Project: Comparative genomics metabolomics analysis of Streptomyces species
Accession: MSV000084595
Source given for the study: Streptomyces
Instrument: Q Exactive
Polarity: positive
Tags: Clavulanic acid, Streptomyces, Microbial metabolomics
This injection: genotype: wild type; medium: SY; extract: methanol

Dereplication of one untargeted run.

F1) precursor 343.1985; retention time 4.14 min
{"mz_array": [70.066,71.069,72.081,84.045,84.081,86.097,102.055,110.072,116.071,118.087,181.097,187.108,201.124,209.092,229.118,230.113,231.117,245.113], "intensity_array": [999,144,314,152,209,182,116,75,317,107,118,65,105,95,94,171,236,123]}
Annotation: Ion C15H27N4O5+, likely [M+H]+ of C15H26N4O5; structure open.
Fragment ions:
  m/z 70.066 C4H8N+
  m/z 72.081 C4H10N+
  m/z 84.045 C4H6NO+
  m/z 84.081 C5H10N+
  m/z 86.097 C5H12N+
  m/z 102.055 C4H8NO2+
  m/z 110.072 C5H8N3+
  m/z 116.071 C5H10NO2+
  m/z 118.087 C5H12NO2+
  m/z 181.097 C9H13N2O2+ (C6H14N2O3 lost)
  m/z 187.108 C8H15N2O3+ (C7H12N2O2 lost)
  m/z 201.124 C9H17N2O3+ (C6H10N2O2 lost)
  m/z 209.092 C10H13N2O3+ (C5H14N2O2 lost)
  m/z 229.118 C10H17N2O4+ (C5H10N2O lost)
  m/z 230.113 C9H16N3O4+ (C6H11NO lost)
  m/z 245.113 C10H17N2O5+ (C5H10N2 lost)

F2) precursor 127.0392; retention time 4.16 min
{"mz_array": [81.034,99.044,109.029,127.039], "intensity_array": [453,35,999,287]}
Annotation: Composition C6H7O3+; not identified further.
Fragment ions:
  m/z 81.034 C5H5O+ (CH2O2 lost)
  m/z 109.029 C6H5O2+ (H2O lost)
  m/z 127.039 precursor

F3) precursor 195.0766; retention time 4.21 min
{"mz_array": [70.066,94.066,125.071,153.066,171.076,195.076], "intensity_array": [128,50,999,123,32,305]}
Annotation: Composition C9H11N2O3+; not identified further.
Fragment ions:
  m/z 70.066 C4H8N+ (C5H3NO3 lost)
  m/z 94.066 C6H8N+ (C3H3NO3 lost)
  m/z 125.071 C6H9N2O+ (C3H2O2 lost)
  m/z 153.066 C7H9N2O2+ (C2H2O lost)
  m/z 195.076 precursor

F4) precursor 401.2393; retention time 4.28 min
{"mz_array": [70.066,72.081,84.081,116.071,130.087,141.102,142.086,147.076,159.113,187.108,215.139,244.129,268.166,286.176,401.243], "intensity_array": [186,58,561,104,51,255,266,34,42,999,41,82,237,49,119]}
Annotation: Ion C18H33N4O6+, likely [M+H]+ of C18H32N4O6; structure open. Class: Carboxylic acids and derivatives.
Candidates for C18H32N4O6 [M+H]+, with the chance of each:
  CC(C)C(NC(=O)C(N)CCCCNCC(=O)O)C(=O)N1CCCC1C(=O)O (in silico) (0.18)
  none of these (0.82)
Fragment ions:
  m/z 70.066 C4H8N+
  m/z 72.081 C4H10N+
  m/z 84.081 C5H10N+
  m/z 116.071 C5H10NO2+
  m/z 130.087 C6H12NO2+
  m/z 141.102 C7H13N2O+
  m/z 142.086 C7H12NO2+
  m/z 159.113 C7H15N2O2+
  m/z 187.108 C8H15N2O3+
  m/z 215.139 C10H19N2O3+ (C8H14N2O3 lost)
  m/z 244.129 C10H18N3O4+ (C8H15NO2 lost)
  m/z 268.166 C13H22N3O3+ (C5H11NO3 lost)
  m/z 286.176 C13H24N3O4+ (C5H9NO2 lost)
  m/z 401.243 precursor

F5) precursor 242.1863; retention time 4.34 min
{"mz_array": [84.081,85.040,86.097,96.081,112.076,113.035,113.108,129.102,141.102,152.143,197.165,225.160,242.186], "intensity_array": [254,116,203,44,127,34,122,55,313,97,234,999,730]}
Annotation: Ion C12H24N3O2+, likely [M+H]+ of C12H23N3O2; structure open.
Candidates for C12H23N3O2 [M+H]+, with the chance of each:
  3-(4-aminobutyl)-6-(2-methylpropyl)piperazine-2,5-dione, CC(C)CC1NC(=O)C(CCCCN)NC1=O (0.40)
  3-(4-aminobutyl)-6-[(2S)-butan-2-yl]piperazine-2,5-dione, CCC(C)C1NC(=O)C(CCCCN)NC1=O (in silico) (0.10)
  none of these (0.50)
Fragment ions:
  m/z 84.081 C5H10N+ (C7H14N2O2 lost)
  m/z 85.040 C3H5N2O+ (C9H19NO lost)
  m/z 86.097 C5H12N+ (C7H12N2O2 lost)
  m/z 96.081 C6H10N+ (C6H14N2O2 lost)
  m/z 112.076 C6H10NO+ (C6H14N2O lost)
  m/z 113.108 C6H13N2+ (C6H11NO2 lost)
  m/z 129.102 C6H13N2O+ (C6H11NO lost)
  m/z 141.102 C7H13N2O+ (C5H11NO lost)
  m/z 152.143 C10H18N+ (C2H6N2O2 lost)
  m/z 197.165 C11H21N2O+ (CH3NO lost)
  m/z 225.160 C12H21N2O2+ (NH3 lost)
  m/z 242.186 precursor

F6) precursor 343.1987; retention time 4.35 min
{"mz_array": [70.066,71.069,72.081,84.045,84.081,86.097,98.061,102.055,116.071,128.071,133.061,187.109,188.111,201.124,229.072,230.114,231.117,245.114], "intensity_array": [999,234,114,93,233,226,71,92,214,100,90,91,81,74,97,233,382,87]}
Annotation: Ion C15H27N4O5+, likely [M+H]+ of C15H26N4O5; structure open.
Fragment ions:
  m/z 70.066 C4H8N+
  m/z 72.081 C4H10N+
  m/z 84.045 C4H6NO+
  m/z 84.081 C5H10N+
  m/z 86.097 C5H12N+
  m/z 98.061 C5H8NO+
  m/z 102.055 C4H8NO2+
  m/z 116.071 C5H10NO2+
  m/z 128.071 C6H10NO2+
  m/z 133.061 C4H9N2O3+
  m/z 187.109 C8H15N2O3+ (C7H12N2O2 lost)
  m/z 201.124 C9H17N2O3+ (C6H10N2O2 lost)
  m/z 230.114 C9H16N3O4+ (C6H11NO lost)
  m/z 245.114 C10H17N2O5+ (C5H10N2 lost)

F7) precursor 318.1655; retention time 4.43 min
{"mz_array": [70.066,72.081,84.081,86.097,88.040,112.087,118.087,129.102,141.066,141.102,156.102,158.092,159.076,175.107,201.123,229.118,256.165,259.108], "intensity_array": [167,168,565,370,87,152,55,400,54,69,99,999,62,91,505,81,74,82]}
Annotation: Ion C13H24N3O6+, likely [M+H]+ of C13H23N3O6; structure open.
Fragment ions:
  m/z 70.066 C4H8N+
  m/z 72.081 C4H10N+
  m/z 84.081 C5H10N+
  m/z 86.097 C5H12N+
  m/z 88.040 C3H6NO2+
  m/z 112.087 C5H10N3+
  m/z 118.087 C5H12NO2+
  m/z 129.102 C6H13N2O+ (C7H11NO5 lost)
  m/z 141.066 C6H9N2O2+ (C7H15NO4 lost)
  m/z 141.102 C7H13N2O+ (C6H11NO5 lost)
  m/z 156.102 C8H14NO2+ (C5H10N2O4 lost)
  m/z 158.092 C6H12N3O2+ (C7H12O4 lost)
  m/z 159.076 C6H11N2O3+ (C7H13NO3 lost)
  m/z 175.107 C7H15N2O3+ (C6H9NO3 lost)
  m/z 201.123 C9H17N2O3+ (C4H7NO3 lost)
  m/z 229.118 C10H17N2O4+ (C3H7NO2 lost)
  m/z 256.165 C12H22N3O3+ (CH2O3 lost)

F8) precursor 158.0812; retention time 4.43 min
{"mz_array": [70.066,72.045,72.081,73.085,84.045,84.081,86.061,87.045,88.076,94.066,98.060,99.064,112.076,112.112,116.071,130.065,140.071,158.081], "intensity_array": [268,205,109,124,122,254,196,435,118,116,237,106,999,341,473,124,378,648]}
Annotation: Composition C7H12NO3+; not identified further.
Fragment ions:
  m/z 70.066 C4H8N+ (C3H4O3 lost)
  m/z 72.045 C3H6NO+ (C4H6O2 lost)
  m/z 72.081 C4H10N+ (C3H2O3 lost)
  m/z 84.045 C4H6NO+ (C3H6O2 lost)
  m/z 84.081 C5H10N+ (C2H2O3 lost)
  m/z 86.061 C4H8NO+ (C3H4O2 lost)
  m/z 87.045 C4H7O2+ (C3H5NO lost)
  m/z 88.076 C4H10NO+ (C3H2O2 lost)
  m/z 94.066 C6H8N+ (CH2O2 + H2O lost)
  m/z 98.060 C5H8NO+ (C2H4O2 lost)
  m/z 112.076 C6H10NO+ (CH2O2 lost)
  m/z 116.071 C5H10NO2+ (C2H2O lost)
  m/z 140.071 C7H10NO2+ (H2O lost)
  m/z 158.081 precursor

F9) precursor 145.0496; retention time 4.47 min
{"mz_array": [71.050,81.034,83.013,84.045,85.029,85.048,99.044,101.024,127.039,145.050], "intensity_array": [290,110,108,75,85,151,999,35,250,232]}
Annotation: Composition C6H9O4+; not identified further.
Fragment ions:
  m/z 71.050 C4H7O+ (C2H2O3 lost)
  m/z 81.034 C5H5O+ (CH2O2 + H2O lost)
  m/z 83.013 C4H3O2+ (C2H6O2 lost)
  m/z 85.029 C4H5O2+ (C2H4O2 lost)
  m/z 99.044 C5H7O2+ (CH2O2 lost)
  m/z 127.039 C6H7O3+ (H2O lost)
  m/z 145.050 precursor

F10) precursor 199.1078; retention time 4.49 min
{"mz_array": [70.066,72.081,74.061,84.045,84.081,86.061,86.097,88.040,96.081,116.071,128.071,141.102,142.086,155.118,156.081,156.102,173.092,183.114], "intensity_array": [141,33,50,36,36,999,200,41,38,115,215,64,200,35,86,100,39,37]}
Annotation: Composition C9H15N2O3+; not identified further.
Fragment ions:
  m/z 70.066 C4H8N+ (C5H7NO3 lost)
  m/z 74.061 C3H8NO+ (C6H7NO2 lost)
  m/z 86.061 C4H8NO+ (C5H7NO2 lost)
  m/z 86.097 C5H12N+ (C4H3NO3 lost)
  m/z 88.040 C3H6NO2+ (C6H9NO lost)
  m/z 116.071 C5H10NO2+ (C4H5NO lost)
  m/z 128.071 C6H10NO2+ (C3H5NO lost)
  m/z 141.102 C7H13N2O+ (C2H2O2 lost)
  m/z 142.086 C7H12NO2+ (C2H3NO lost)
  m/z 156.102 C8H14NO2+ (HNCO lost)

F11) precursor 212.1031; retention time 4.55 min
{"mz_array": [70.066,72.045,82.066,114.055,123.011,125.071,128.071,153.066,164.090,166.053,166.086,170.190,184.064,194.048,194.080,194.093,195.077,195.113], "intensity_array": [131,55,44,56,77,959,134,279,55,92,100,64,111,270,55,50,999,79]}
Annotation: Ion C9H14N3O3+, likely [M+H]+ of C9H13N3O3; structure open.
Candidates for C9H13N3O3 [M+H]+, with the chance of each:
  NC(=O)CC1NC(=O)C2CCCN2C1=O (in silico) (0.12)
  none of these (0.88)
Fragment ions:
  m/z 70.066 C4H8N+ (C5H6N2O3 lost)
  m/z 72.045 C3H6NO+ (C6H8N2O2 lost)
  m/z 82.066 C5H8N+ (C4H6N2O3 lost)
  m/z 114.055 C5H8NO2+ (C4H6N2O lost)
  m/z 125.071 C6H9N2O+ (C3H5NO2 lost)
  m/z 128.071 C6H10NO2+ (C3H4N2O lost)
  m/z 153.066 C7H9N2O2+ (C2H5NO lost)
  m/z 194.093 C9H12N3O2+ (H2O lost)
  m/z 195.077 C9H11N2O3+ (NH3 lost)

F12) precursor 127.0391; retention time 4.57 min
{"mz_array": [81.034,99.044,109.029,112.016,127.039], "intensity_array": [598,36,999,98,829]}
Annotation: Composition C6H7O3+; not identified further.
Fragment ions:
  m/z 81.034 C5H5O+ (CH2O2 lost)
  m/z 109.029 C6H5O2+ (H2O lost)
  m/z 127.039 precursor

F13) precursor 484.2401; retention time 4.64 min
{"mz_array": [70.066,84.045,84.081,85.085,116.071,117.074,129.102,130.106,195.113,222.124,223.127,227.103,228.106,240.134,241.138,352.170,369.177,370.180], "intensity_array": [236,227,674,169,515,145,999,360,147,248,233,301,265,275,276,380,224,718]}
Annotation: Ion C21H34N5O8+, likely [M+H]+ of C21H33N5O8; structure open.
Candidates, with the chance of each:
  NCCCCC(NC(=O)C1CCC(=O)N1)C(=O)NC(CCC(=O)O)C(=O)N1CCCC1C(=O)O as [M+H]+ (in silico) (0.10)
  NCCCCC(NC(=O)C(N)CCC(=O)O)C(=O)NC(CCC(=O)O)C(=O)N1CCCC1C(=O)O as [M+H-H2O]+ (in silico) (0.04)
  none of these (0.86)
Fragment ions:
  m/z 70.066 C4H8N+
  m/z 84.045 C4H6NO+
  m/z 84.081 C5H10N+
  m/z 116.071 C5H10NO2+
  m/z 129.102 C6H13N2O+
  m/z 195.113 C10H15N2O2+
  m/z 222.124 C11H16N3O2+
  m/z 227.103 C10H15N2O4+
  m/z 240.134 C11H18N3O3+
  m/z 369.177 C16H25N4O6+ (C5H9NO2 lost)

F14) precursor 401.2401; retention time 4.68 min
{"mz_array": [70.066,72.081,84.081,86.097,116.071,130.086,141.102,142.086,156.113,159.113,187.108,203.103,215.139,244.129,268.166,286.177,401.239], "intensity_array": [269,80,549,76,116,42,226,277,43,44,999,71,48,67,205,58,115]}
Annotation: Ion C18H33N4O6+, likely [M+H]+ of C18H32N4O6; structure open.
Candidates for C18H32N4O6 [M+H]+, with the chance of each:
  CC(C)C(NC(=O)C(N)CCCCNCC(=O)O)C(=O)N1CCCC1C(=O)O (in silico) (0.18)
  none of these (0.82)
Fragment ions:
  m/z 70.066 C4H8N+
  m/z 72.081 C4H10N+
  m/z 84.081 C5H10N+
  m/z 86.097 C5H12N+
  m/z 116.071 C5H10NO2+
  m/z 130.086 C6H12NO2+
  m/z 141.102 C7H13N2O+
  m/z 142.086 C7H12NO2+
  m/z 156.113 C7H14N3O+
  m/z 159.113 C7H15N2O2+
  m/z 187.108 C8H15N2O3+
  m/z 203.103 C8H15N2O4+ (C10H18N2O2 lost)
  m/z 215.139 C10H19N2O3+ (C8H14N2O3 lost)
  m/z 244.129 C10H18N3O4+ (C8H15NO2 lost)
  m/z 268.166 C13H22N3O3+ (C5H11NO3 lost)
  m/z 286.177 C13H24N3O4+ (C5H9NO2 lost)
  m/z 401.239 precursor

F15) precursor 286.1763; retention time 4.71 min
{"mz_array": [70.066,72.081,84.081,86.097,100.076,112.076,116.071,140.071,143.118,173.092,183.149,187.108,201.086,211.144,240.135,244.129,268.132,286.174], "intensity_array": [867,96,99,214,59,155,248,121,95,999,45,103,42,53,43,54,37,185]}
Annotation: Ion C13H24N3O4+, likely [M+H]+ of C13H23N3O4; structure open.
Candidates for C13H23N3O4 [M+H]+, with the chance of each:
  Leu-Pro-Gly, CC(C)CC(N)C(=O)N1CCCC1C(=O)NCC(=O)O (0.30)
  Ile-Pro-Gly, CCC(C)C(N)C(=O)N1CCCC1C(=O)NCC(=O)O (0.10)
  none of these (0.60)
Fragment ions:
  m/z 70.066 C4H8N+
  m/z 72.081 C4H10N+
  m/z 84.081 C5H10N+
  m/z 86.097 C5H12N+
  m/z 100.076 C5H10NO+ (C8H14N2O3 lost)
  m/z 112.076 C6H10NO+ (C7H14N2O3 lost)
  m/z 116.071 C5H10NO2+ (C8H14N2O2 lost)
  m/z 140.071 C7H10NO2+ (C6H14N2O2 lost)
  m/z 143.118 C7H15N2O+ (C6H9NO3 lost)
  m/z 173.092 C7H13N2O3+ (C6H11NO lost)
  m/z 183.149 C10H19N2O+ (C3H5NO3 lost)
  m/z 187.108 C8H15N2O3+ (C5H9NO lost)
  m/z 211.144 C11H19N2O2+ (C2H5NO2 lost)
  m/z 240.135 C11H18N3O3+ (C2H6O lost)
  m/z 244.129 C10H18N3O4+ (C3H6 lost)
  m/z 286.174 precursor

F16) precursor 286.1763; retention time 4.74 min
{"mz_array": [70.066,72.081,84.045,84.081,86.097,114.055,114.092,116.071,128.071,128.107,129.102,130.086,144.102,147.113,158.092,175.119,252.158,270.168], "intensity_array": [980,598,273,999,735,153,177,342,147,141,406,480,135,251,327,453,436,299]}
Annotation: Ion C13H24N3O4+, likely [M+H]+ of C13H23N3O4; structure open.
Fragment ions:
  m/z 70.066 C4H8N+
  m/z 72.081 C4H10N+
  m/z 84.045 C4H6NO+
  m/z 84.081 C5H10N+
  m/z 86.097 C5H12N+
  m/z 114.055 C5H8NO2+ (C8H16N2O2 lost)
  m/z 114.092 C6H12NO+ (C7H12N2O3 lost)
  m/z 116.071 C5H10NO2+ (C8H14N2O2 lost)
  m/z 128.071 C6H10NO2+ (C7H14N2O2 lost)
  m/z 128.107 C7H14NO+ (C6H10N2O3 lost)
  m/z 129.102 C6H13N2O+ (C7H11NO3 lost)
  m/z 130.086 C6H12NO2+ (C7H12N2O2 lost)
  m/z 144.102 C7H14NO2+ (C6H10N2O2 lost)
  m/z 147.113 C6H15N2O2+ (C7H9NO2 lost)
  m/z 158.092 C6H12N3O2+ (C7H12O2 lost)

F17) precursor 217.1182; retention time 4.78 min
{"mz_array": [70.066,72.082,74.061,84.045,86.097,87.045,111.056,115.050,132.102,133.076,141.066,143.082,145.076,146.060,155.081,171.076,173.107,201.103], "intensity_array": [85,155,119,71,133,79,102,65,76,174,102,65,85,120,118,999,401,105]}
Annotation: Ion C9H17N2O4+, likely [M+H]+ of C9H16N2O4; structure open.
Fragment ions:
  m/z 70.066 C4H8N+ (C5H9NO4 lost)
  m/z 72.082 C4H10N+ (C5H7NO4 lost)
  m/z 74.061 C3H8NO+ (C6H9NO3 lost)
  m/z 84.045 C4H6NO+ (C5H11NO3 lost)
  m/z 86.097 C5H12N+ (C4H5NO4 lost)
  m/z 87.045 C4H7O2+ (C5H10N2O2 lost)
  m/z 111.056 C5H7N2O+ (C4H10O3 lost)
  m/z 115.050 C4H7N2O2+ (C5H10O2 lost)
  m/z 132.102 C6H14NO2+ (C3H3NO2 lost)
  m/z 133.076 C8H9N2+ (CH8O4 lost)
  m/z 141.066 C6H9N2O2+ (C3H8O2 lost)
  m/z 143.082 C6H11N2O2+ (C3H6O2 lost)
  m/z 145.076 C9H9N2+ (H8O4 lost)
  m/z 146.060 C9H8NO+ (H9NO3 lost)
  m/z 155.081 C7H11N2O2+ (C2H6O2 lost)
  m/z 171.076 C7H11N2O3+ (C2H6O lost)

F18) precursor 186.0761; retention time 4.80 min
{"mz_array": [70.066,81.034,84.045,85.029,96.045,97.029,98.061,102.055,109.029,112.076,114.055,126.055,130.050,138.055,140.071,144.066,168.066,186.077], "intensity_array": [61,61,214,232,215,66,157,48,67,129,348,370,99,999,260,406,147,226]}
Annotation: Composition C8H12NO4+; not identified further.
Fragment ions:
  m/z 70.066 C4H8N+ (C4H4O4 lost)
  m/z 81.034 C5H5O+ (C3H7NO3 lost)
  m/z 84.045 C4H6NO+ (C4H6O3 lost)
  m/z 85.029 C4H5O2+ (C4H7NO2 lost)
  m/z 96.045 C5H6NO+ (C3H6O3 lost)
  m/z 97.029 C5H5O2+ (C3H7NO2 lost)
  m/z 98.061 C5H8NO+ (C3H4O3 lost)
  m/z 102.055 C4H8NO2+ (C4H4O2 lost)
  m/z 109.029 C6H5O2+ (C2H7NO2 lost)
  m/z 112.076 C6H10NO+ (C2H2O3 lost)
  m/z 114.055 C5H8NO2+ (C3H4O2 lost)
  m/z 126.055 C6H8NO2+ (C2H4O2 lost)
  m/z 130.050 C5H8NO3+ (C3H4O lost)
  m/z 138.055 C7H8NO2+ (CH4O2 lost)
  m/z 140.071 C7H10NO2+ (CH2O2 lost)
  m/z 144.066 C6H10NO3+ (C2H2O lost)
  m/z 168.066 C8H10NO3+ (H2O lost)
  m/z 186.077 precursor

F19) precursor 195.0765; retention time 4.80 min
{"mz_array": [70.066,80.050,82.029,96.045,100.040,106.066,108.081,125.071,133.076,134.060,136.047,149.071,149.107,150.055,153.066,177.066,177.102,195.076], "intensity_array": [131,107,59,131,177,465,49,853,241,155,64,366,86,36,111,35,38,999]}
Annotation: Composition C9H11N2O3+; not identified further.
Fragment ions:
  m/z 70.066 C4H8N+ (C5H3NO3 lost)
  m/z 80.050 C5H6N+ (C4H5NO3 lost)
  m/z 82.029 C4H4NO+ (C5H7NO2 lost)
  m/z 96.045 C5H6NO+ (C4H5NO2 lost)
  m/z 100.040 C4H6NO2+ (C5H5NO lost)
  m/z 106.066 C7H8N+ (C2H3NO3 lost)
  m/z 108.081 C7H10N+ (C2HNO3 lost)
  m/z 125.071 C6H9N2O+ (C3H2O2 lost)
  m/z 133.076 C8H9N2+ (CH2O3 lost)
  m/z 134.060 C8H8NO+ (CH3NO2 lost)
  m/z 149.071 C8H9N2O+ (CH2O2 lost)
  m/z 150.055 C8H8NO2+ (CH3NO lost)
  m/z 153.066 C7H9N2O2+ (C2H2O lost)
  m/z 177.066 C9H9N2O2+ (H2O lost)
  m/z 195.076 precursor

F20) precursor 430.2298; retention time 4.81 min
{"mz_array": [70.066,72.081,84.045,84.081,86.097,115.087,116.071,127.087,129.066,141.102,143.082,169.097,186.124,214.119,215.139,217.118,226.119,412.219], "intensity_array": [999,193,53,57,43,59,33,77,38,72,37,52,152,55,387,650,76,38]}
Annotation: Ion C18H32N5O7+, likely [M+H]+ of C18H31N5O7; structure open.
Fragment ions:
  m/z 70.066 C4H8N+
  m/z 72.081 C4H10N+
  m/z 84.045 C4H6NO+
  m/z 84.081 C5H10N+
  m/z 86.097 C5H12N+
  m/z 115.087 C5H11N2O+
  m/z 127.087 C6H11N2O+
  m/z 141.102 C7H13N2O+
  m/z 169.097 C8H13N2O2+
  m/z 186.124 C8H16N3O2+
  m/z 214.119 C9H16N3O3+
  m/z 215.139 C10H19N2O3+
  m/z 217.118 C9H17N2O4+
  m/z 226.119 C10H16N3O3+

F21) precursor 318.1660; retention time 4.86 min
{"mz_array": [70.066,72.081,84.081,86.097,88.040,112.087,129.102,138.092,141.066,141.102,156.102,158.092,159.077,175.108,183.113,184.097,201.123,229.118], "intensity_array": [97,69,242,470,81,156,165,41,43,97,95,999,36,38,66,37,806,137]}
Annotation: Ion C13H24N3O6+, likely [M+H]+ of C13H23N3O6; structure open.
Fragment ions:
  m/z 70.066 C4H8N+
  m/z 72.081 C4H10N+
  m/z 84.081 C5H10N+
  m/z 86.097 C5H12N+
  m/z 88.040 C3H6NO2+
  m/z 112.087 C5H10N3+
  m/z 129.102 C6H13N2O+ (C7H11NO5 lost)
  m/z 138.092 C8H12NO+ (C5H12N2O5 lost)
  m/z 141.066 C6H9N2O2+ (C7H15NO4 lost)
  m/z 141.102 C7H13N2O+ (C6H11NO5 lost)
  m/z 156.102 C8H14NO2+ (C5H10N2O4 lost)
  m/z 158.092 C6H12N3O2+ (C7H12O4 lost)
  m/z 183.113 C9H15N2O2+ (C4H9NO4 lost)
  m/z 201.123 C9H17N2O3+ (C4H7NO3 lost)
  m/z 229.118 C10H17N2O4+ (C3H7NO2 lost)

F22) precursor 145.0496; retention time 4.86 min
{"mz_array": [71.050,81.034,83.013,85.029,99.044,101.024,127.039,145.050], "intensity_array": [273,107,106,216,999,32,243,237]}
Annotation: Composition C6H9O4+; not identified further.
Fragment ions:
  m/z 71.050 C4H7O+ (C2H2O3 lost)
  m/z 81.034 C5H5O+ (CH2O2 + H2O lost)
  m/z 83.013 C4H3O2+ (C2H6O2 lost)
  m/z 85.029 C4H5O2+ (C2H4O2 lost)
  m/z 99.044 C5H7O2+ (CH2O2 lost)
  m/z 127.039 C6H7O3+ (H2O lost)
  m/z 145.050 precursor

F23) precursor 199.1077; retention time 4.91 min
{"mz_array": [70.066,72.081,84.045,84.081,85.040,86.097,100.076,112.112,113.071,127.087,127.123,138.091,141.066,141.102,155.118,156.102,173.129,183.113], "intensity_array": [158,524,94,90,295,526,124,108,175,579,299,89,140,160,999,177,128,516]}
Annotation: Composition C9H15N2O3+; not identified further.
Fragment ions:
  m/z 70.066 C4H8N+ (C5H7NO3 lost)
  m/z 72.081 C4H10N+ (C5H5NO3 lost)
  m/z 84.045 C4H6NO+ (C5H9NO2 lost)
  m/z 84.081 C5H10N+ (C4H5NO3 lost)
  m/z 85.040 C3H5N2O+ (C6H10O2 lost)
  m/z 86.097 C5H12N+ (C4H3NO3 lost)
  m/z 100.076 C5H10NO+ (C4H5NO2 lost)
  m/z 112.112 C7H14N+ (C2HNO3 lost)
  m/z 113.071 C5H9N2O+ (C4H6O2 lost)
  m/z 127.087 C6H11N2O+ (C3H4O2 lost)
  m/z 127.123 C7H15N2+ (C2O3 lost)
  m/z 138.091 C8H12NO+ (CH3NO2 lost)
  m/z 141.066 C6H9N2O2+ (C3H6O lost)
  m/z 141.102 C7H13N2O+ (C2H2O2 lost)
  m/z 155.118 C8H15N2O+ (CO2 lost)
  m/z 156.102 C8H14NO2+ (HNCO lost)

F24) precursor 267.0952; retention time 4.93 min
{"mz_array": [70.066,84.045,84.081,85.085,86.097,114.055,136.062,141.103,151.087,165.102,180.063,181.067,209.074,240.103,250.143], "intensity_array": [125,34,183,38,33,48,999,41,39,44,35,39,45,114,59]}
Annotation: Composition C10H16N2NaO5+; not identified further. This ion alone may not settle the call.
Fragment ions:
  m/z 70.066 C4H8N+ (C6H8NNaO5 lost)
  m/z 84.081 C5H10N+ (C5H6NNaO5 lost)
  m/z 114.055 C5H8NO2+ (C5H8NNaO3 lost)
  m/z 141.103 C7H13N2O+ (C3H3NaO4 lost)
  m/z 165.102 C9H13N2O+ (CH3NaO4 lost)

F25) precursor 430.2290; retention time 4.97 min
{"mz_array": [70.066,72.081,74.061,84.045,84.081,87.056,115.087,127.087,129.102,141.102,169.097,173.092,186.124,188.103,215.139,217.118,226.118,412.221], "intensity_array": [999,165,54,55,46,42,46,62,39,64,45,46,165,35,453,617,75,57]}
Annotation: Ion C18H32N5O7+, likely [M+H]+ of C18H31N5O7; structure open.
Fragment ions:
  m/z 70.066 C4H8N+
  m/z 72.081 C4H10N+
  m/z 74.061 C3H8NO+
  m/z 84.045 C4H6NO+
  m/z 84.081 C5H10N+
  m/z 87.056 C3H7N2O+
  m/z 115.087 C5H11N2O+
  m/z 127.087 C6H11N2O+
  m/z 141.102 C7H13N2O+
  m/z 169.097 C8H13N2O2+
  m/z 173.092 C7H13N2O3+
  m/z 186.124 C8H16N3O2+
  m/z 215.139 C10H19N2O3+
  m/z 217.118 C9H17N2O4+
  m/z 226.118 C10H16N3O3+
  m/z 412.221 C18H30N5O6+ (H2O lost)

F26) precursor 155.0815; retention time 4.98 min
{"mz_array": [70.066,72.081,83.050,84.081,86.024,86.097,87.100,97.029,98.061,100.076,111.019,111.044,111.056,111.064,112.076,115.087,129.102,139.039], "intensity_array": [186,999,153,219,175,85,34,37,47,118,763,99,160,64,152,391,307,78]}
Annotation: Composition C7H11N2O2+; not identified further.
Fragment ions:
  m/z 70.066 C4H8N+ (C3H3NO2 lost)
  m/z 72.081 C4H10N+ (C3HNO2 lost)
  m/z 83.050 C5H7O+ (C2H4N2O lost)
  m/z 84.081 C5H10N+ (C2HNO2 lost)
  m/z 86.024 C3H4NO2+ (C4H7N lost)
  m/z 98.061 C5H8NO+ (C2H3NO lost)
  m/z 100.076 C5H10NO+ (C2HNO lost)
  m/z 111.019 C4H3N2O2+ (C3H8 lost)
  m/z 111.044 C6H7O2+ (CH4N2 lost)
  m/z 111.056 C5H7N2O+ (C2H4O lost)
  m/z 112.076 C6H10NO+ (HNCO lost)

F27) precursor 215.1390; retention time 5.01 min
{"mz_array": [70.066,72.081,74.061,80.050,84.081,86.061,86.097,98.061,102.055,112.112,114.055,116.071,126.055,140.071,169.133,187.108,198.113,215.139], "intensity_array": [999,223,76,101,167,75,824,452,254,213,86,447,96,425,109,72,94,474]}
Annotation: Ion C10H19N2O3+, likely [M+H]+ of C10H18N2O3; structure open.
Candidates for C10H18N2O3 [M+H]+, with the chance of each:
  H-Pro-Val-OH, CC(C)C(NC(=O)C1CCCN1)C(=O)O (0.32)
  none of these (0.68)
Fragment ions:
  m/z 70.066 C4H8N+ (C6H11NO3 lost)
  m/z 72.081 C4H10N+ (C6H9NO3 lost)
  m/z 74.061 C3H8NO+ (C7H11NO2 lost)
  m/z 80.050 C5H6N+ (C5H13NO3 lost)
  m/z 84.081 C5H10N+ (C5H9NO3 lost)
  m/z 86.061 C4H8NO+ (C6H11NO2 lost)
  m/z 86.097 C5H12N+ (C5H7NO3 lost)
  m/z 98.061 C5H8NO+ (C5H11NO2 lost)
  m/z 102.055 C4H8NO2+ (C6H11NO lost)
  m/z 112.112 C7H14N+ (C3H5NO3 lost)
  m/z 114.055 C5H8NO2+ (C5H11NO lost)
  m/z 116.071 C5H10NO2+ (C5H9NO lost)
  m/z 126.055 C6H8NO2+ (C4H11NO lost)
  m/z 140.071 C7H10NO2+ (C3H9NO lost)
  m/z 169.133 C9H17N2O+ (CH2O2 lost)
  m/z 187.108 C8H15N2O3+ (C2H4 lost)
  m/z 198.113 C10H16NO3+ (NH3 lost)
  m/z 215.139 precursor

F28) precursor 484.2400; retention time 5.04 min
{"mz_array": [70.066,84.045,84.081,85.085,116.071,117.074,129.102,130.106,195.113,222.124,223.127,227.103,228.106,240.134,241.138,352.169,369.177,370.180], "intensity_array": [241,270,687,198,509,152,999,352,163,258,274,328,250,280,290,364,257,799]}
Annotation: Ion C21H34N5O8+, likely [M+H]+ of C21H33N5O8; structure open.
Candidates, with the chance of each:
  NCCCCC(NC(=O)C1CCC(=O)N1)C(=O)NC(CCC(=O)O)C(=O)N1CCCC1C(=O)O as [M+H]+ (in silico) (0.10)
  NCCCCC(NC(=O)C(N)CCC(=O)O)C(=O)NC(CCC(=O)O)C(=O)N1CCCC1C(=O)O as [M+H-H2O]+ (in silico) (0.04)
  none of these (0.86)
Fragment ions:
  m/z 70.066 C4H8N+
  m/z 84.045 C4H6NO+
  m/z 84.081 C5H10N+
  m/z 116.071 C5H10NO2+
  m/z 129.102 C6H13N2O+
  m/z 195.113 C10H15N2O2+
  m/z 222.124 C11H16N3O2+
  m/z 227.103 C10H15N2O4+
  m/z 240.134 C11H18N3O3+
  m/z 369.177 C16H25N4O6+ (C5H9NO2 lost)

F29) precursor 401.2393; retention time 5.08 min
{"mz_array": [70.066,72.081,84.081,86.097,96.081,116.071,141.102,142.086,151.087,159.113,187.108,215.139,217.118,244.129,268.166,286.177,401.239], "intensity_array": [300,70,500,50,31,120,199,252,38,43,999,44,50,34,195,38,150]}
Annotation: Ion C18H33N4O6+, likely [M+H]+ of C18H32N4O6; structure open.
Candidates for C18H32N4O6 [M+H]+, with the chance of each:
  CC(C)C(NC(=O)C(N)CCCCNCC(=O)O)C(=O)N1CCCC1C(=O)O (in silico) (0.18)
  none of these (0.82)
Fragment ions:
  m/z 70.066 C4H8N+
  m/z 72.081 C4H10N+
  m/z 84.081 C5H10N+
  m/z 86.097 C5H12N+
  m/z 116.071 C5H10NO2+
  m/z 141.102 C7H13N2O+
  m/z 142.086 C7H12NO2+
  m/z 159.113 C7H15N2O2+
  m/z 187.108 C8H15N2O3+
  m/z 215.139 C10H19N2O3+ (C8H14N2O3 lost)
  m/z 217.118 C9H17N2O4+ (C9H16N2O2 lost)
  m/z 268.166 C13H22N3O3+ (C5H11NO3 lost)
  m/z 401.239 precursor
